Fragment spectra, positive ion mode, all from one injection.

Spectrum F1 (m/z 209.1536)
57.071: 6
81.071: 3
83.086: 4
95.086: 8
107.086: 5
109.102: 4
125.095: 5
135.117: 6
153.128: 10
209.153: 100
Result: Ion formula C13H21O2+; adduct and structure open.

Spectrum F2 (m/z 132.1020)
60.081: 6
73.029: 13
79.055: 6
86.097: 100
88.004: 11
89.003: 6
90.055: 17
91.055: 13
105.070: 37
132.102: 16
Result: C6H14NO2+; most likely C6H13NO2 as [M+H]+. No structure assigned. Likely class: Carboxylic acids and derivatives.
Candidates for C6H13NO2 [M+H]+, with the chance of each: Leucine, CC(C)CC(N)C(=O)O 0.15 | Isoleucine, CCC(C)C(N)C(=O)O 0.04 | Norleucine, CCCCC(N)C(=O)O 0.04 | not listed 0.77

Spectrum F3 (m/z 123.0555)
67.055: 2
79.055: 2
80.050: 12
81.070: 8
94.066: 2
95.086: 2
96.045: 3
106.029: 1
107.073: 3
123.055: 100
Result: C6H6N2O, seen as [M+H]+; assigned to Nicotinamide, NC(=O)c1cccnc1. Likely class: Pyridines and derivatives.
Candidates for C6H6N2O [M+H]+, with the chance of each: Nicotinamide, NC(=O)c1cccnc1 0.92 | not listed 0.08

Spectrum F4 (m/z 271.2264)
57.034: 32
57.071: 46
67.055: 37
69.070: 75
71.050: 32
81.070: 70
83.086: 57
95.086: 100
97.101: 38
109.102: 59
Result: Ion formula C16H31O3+; adduct and structure open. Likely class: Fatty Acyls.

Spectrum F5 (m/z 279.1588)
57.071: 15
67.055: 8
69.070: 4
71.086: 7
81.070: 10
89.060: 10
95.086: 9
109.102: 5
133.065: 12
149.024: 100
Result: C16H23O4+; most likely C16H22O4 as [M+H]+. No structure assigned.
Candidates for C16H22O4 [M+H]+, with the chance of each: CC(=O)OCc1c(C)c(C)c(C)c(C)c1COC(C)=O 0.06 | Dibutyl phthalate, CCCCOC(=O)c1ccccc1C(=O)OCCCC 0.04 | CC(=O)OCc1c(C)c(C)c(C)c(COC(C)=O)c1C 0.04 | not listed 0.86

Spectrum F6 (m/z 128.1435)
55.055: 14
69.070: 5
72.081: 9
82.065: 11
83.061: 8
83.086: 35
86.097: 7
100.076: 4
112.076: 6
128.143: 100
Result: C8H18N+; most likely C8H17N as [M+H]+. No structure assigned.

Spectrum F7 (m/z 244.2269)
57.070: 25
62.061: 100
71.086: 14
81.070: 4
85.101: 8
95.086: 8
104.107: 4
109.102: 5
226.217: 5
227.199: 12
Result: [M+H]+, C14H29NO2, CCCCCCCCCCCC(=O)NCCO, N-lauroylethanolamine [level 2] Chain isomers are possible.

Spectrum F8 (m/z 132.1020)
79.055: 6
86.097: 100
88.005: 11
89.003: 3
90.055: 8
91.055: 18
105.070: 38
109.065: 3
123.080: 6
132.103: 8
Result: C6H14NO2+; most likely C6H13NO2 as [M+H]+. No structure assigned.
Candidates for C6H13NO2 [M+H]+, with the chance of each: Leucine, CC(C)CC(N)C(=O)O 0.15 | Isoleucine, CCC(C)C(N)C(=O)O 0.04 | Norleucine, CCCCC(N)C(=O)O 0.04 | not listed 0.77

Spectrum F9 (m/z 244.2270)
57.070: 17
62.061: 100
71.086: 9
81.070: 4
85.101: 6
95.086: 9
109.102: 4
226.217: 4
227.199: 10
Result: [M+H]+ of N-lauroylethanolamine (C14H29NO2); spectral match. CCCCCCCCCCCC(=O)NCCO Chain, branch and double-bond positions are not determined.

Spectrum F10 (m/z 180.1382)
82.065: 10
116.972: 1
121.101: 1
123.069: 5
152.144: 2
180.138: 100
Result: Ion formula C11H18NO+; adduct and structure open.

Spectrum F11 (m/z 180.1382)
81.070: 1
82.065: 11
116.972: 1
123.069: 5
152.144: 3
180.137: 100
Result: Ion formula C11H18NO+; adduct and structure open.

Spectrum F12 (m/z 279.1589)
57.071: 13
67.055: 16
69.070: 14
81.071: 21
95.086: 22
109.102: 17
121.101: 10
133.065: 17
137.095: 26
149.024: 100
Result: Tentative: Dibutyl phthalate (C16H22O4, [M+H]+), CCCCOC(=O)c1ccccc1C(=O)OCCCC, or a close isomer.

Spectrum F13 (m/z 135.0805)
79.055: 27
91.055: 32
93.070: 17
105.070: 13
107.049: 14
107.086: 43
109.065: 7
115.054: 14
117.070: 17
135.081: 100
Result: Ion formula C9H11O+; adduct and structure open.

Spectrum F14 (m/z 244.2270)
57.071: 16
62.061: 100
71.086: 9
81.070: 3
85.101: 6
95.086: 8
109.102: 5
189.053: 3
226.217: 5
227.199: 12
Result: Level 2: N-lauroylethanolamine | C14H29NO2 | [M+H]+ | CCCCCCCCCCCC(=O)NCCO Lipid shorthand: NAE 12:0. Chain, branch and double-bond positions are not determined.

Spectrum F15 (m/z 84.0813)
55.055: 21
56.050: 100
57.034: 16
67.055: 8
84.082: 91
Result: Ion formula C5H10N+; adduct and structure open.
Candidates for C5H9N [M+H]+, with the chance of each: Pentanenitrile, CCCCC#N 0.31 | 2-methyl-3-methylideneazetidine, C=C1CNC1C 0.04 | not listed 0.65

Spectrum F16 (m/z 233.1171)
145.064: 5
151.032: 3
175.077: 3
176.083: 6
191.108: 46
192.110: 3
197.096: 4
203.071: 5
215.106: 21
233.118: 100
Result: C14H17O3+; most likely C14H16O3 as [M+H]+. No structure assigned.
Candidates for C14H16O3 [M+H]+, with the chance of each: Encecalin, COc1cc2c(cc1C(C)=O)C=CC(C)(C)O2 0.12 | 1-(7-hydroxy-2,2,5-trimethylchromen-6-yl)ethanone, CC(=O)c1c(O)cc2c(c1C)C=CC(C)(C)O2 0.06 | not listed 0.82

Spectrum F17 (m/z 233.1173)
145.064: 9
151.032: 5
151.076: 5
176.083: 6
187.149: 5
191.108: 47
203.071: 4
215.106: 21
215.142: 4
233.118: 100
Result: C14H17O3+; most likely C14H16O3 as [M+H]+. No structure assigned.
Candidates for C14H16O3 [M+H]+, with the chance of each: Encecalin, COc1cc2c(cc1C(C)=O)C=CC(C)(C)O2 0.11 | 1-(7-hydroxy-2,2,5-trimethylchromen-6-yl)ethanone, CC(=O)c1c(O)cc2c(c1C)C=CC(C)(C)O2 0.06 | not listed 0.83

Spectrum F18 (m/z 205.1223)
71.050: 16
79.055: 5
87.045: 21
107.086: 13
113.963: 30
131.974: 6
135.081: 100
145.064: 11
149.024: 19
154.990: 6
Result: Ion formula C13H17O2+; adduct and structure open.

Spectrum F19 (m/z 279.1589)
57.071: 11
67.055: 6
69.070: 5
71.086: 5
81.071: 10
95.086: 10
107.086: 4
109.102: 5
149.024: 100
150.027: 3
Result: Tentative: Dibutyl phthalate (C16H22O4, [M+H]+), CCCCOC(=O)c1ccccc1C(=O)OCCCC, or a close isomer.

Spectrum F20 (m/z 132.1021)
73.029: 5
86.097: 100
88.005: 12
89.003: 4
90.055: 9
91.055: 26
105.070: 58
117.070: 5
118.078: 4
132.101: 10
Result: C6H14NO2+; most likely C6H13NO2 as [M+H]+. No structure assigned.
Candidates for C6H13NO2 [M+H]+, with the chance of each: Leucine, CC(C)CC(N)C(=O)O 0.15 | Isoleucine, CCC(C)C(N)C(=O)O 0.04 | Norleucine, CCCCC(N)C(=O)O 0.04 | not listed 0.77

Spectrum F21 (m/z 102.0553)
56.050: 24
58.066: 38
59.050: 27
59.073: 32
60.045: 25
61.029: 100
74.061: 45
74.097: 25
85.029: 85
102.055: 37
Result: Ion formula C4H8NO2+; adduct and structure open.

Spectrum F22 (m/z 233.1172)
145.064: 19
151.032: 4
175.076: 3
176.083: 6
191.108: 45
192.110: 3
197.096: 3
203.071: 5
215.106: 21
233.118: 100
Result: C14H17O3+; most likely C14H16O3 as [M+H]+. No structure assigned.
Candidates for C14H16O3 [M+H]+, with the chance of each: Encecalin, COc1cc2c(cc1C(C)=O)C=CC(C)(C)O2 0.12 | 1-(7-hydroxy-2,2,5-trimethylchromen-6-yl)ethanone, CC(=O)c1c(O)cc2c(c1C)C=CC(C)(C)O2 0.06 | not listed 0.82

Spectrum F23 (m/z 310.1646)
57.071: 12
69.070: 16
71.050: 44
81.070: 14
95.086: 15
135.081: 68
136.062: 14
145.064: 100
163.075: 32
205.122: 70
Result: C16H24NO5+; most likely C16H20O5 as [M+NH4]+. No structure assigned.

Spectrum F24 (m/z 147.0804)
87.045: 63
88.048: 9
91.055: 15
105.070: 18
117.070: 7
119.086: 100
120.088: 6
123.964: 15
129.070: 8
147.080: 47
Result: Ion formula C10H11O+; adduct and structure open.

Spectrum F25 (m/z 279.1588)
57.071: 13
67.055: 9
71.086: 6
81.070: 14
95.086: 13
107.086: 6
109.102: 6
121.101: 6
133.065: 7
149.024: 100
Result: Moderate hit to Dibutyl phthalate, CCCCOC(=O)c1ccccc1C(=O)OCCCC; C16H22O4 as [M+H]+. The formula is firmer than the structure.

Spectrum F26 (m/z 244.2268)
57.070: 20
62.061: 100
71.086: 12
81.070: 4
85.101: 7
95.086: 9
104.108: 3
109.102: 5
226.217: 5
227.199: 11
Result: Putatively N-lauroylethanolamine (C14H29NO2, [M+H]+): CCCCCCCCCCCC(=O)NCCO Lipid shorthand: NAE 12:0. Branching and double-bond position are not determined by this spectrum.

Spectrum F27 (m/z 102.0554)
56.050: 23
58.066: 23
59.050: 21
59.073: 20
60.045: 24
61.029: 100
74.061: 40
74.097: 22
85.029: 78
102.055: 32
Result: Ion formula C4H8NO2+; adduct and structure open.

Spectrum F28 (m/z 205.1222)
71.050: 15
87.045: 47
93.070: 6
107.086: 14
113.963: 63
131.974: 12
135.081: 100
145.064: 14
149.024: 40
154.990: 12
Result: Ion formula C13H17O2+; adduct and structure open.

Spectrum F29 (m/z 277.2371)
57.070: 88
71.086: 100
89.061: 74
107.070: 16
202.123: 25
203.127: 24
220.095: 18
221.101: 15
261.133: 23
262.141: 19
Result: C15H33O4+; most likely C15H32O4 as [M+H]+. No structure assigned. Likely class: Organooxygen compounds.
Candidates for C15H32O4 [M+H]+, with the chance of each: 2-[2-(2-nonoxyethoxy)ethoxy]ethanol, CCCCCCCCCOCCOCCOCCO 0.26 | 2-[2-[2-(2-methyloctoxy)ethoxy]ethoxy]ethanol, CCCCCCC(C)COCCOCCOCCO 0.04 | not listed 0.70

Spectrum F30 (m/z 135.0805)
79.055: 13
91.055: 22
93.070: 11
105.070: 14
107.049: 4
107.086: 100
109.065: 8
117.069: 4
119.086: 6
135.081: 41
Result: Ion formula C9H11O+; adduct and structure open.

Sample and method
Organism listed for the study: Rattus norvegicus
Acquired on: Thermo Q Exactive HF-X Orbitrap
Method: positive ion mode, reversed phase HSS T3
This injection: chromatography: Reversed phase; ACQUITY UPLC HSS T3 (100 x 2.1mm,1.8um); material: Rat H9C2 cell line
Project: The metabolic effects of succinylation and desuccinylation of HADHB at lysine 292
